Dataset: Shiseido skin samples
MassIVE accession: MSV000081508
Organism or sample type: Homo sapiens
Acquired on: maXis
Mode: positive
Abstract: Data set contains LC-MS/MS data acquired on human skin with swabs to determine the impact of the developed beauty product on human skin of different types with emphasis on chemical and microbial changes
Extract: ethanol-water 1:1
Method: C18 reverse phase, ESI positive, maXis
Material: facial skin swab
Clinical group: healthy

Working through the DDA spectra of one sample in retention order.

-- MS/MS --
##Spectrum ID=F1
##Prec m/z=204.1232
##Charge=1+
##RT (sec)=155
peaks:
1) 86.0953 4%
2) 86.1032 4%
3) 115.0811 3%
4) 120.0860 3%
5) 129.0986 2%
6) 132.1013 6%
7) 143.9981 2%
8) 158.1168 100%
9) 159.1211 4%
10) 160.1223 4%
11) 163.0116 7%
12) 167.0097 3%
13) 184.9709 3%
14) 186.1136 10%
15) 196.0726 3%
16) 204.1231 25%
Ion formula C9H18NO4+; adduct and structure open.
Peaks:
  86.0953: C5H12N+
  132.1013: C6H14NO2+ (C3H4O2 lost)
  158.1168: C8H16NO2+ (CH2O2 lost)
  186.1136: C9H16NO3+ (H2O lost)
  204.1231: C9H18NO4+ (precursor)

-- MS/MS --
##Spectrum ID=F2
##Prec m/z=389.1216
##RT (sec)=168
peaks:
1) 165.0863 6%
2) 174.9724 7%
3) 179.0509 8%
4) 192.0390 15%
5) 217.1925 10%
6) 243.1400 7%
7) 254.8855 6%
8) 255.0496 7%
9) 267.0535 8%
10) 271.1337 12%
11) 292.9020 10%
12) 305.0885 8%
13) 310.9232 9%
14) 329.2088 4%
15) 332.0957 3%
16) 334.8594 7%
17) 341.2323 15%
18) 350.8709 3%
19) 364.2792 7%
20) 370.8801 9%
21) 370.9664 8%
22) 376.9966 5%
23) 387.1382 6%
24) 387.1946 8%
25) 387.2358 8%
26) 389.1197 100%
Unknown.

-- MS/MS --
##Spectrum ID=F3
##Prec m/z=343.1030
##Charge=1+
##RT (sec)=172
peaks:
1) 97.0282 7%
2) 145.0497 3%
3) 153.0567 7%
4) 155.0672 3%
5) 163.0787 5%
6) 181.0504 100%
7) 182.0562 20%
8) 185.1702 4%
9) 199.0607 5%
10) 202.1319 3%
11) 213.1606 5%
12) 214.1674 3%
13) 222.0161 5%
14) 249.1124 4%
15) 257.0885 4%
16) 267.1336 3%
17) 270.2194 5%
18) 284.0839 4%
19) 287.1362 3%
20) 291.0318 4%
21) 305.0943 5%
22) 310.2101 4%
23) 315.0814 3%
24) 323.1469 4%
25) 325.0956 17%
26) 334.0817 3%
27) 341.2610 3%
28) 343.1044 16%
Ion formula C15H19O9+; adduct and structure open.
Peaks:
  97.0282: C5H5O2+
  153.0567: C8H9O3+
  181.0504: C9H9O4+
  199.0607: C9H11O5+
  325.0956: C15H17O8+ (H2O lost)
  343.1044: C15H19O9+ (precursor)
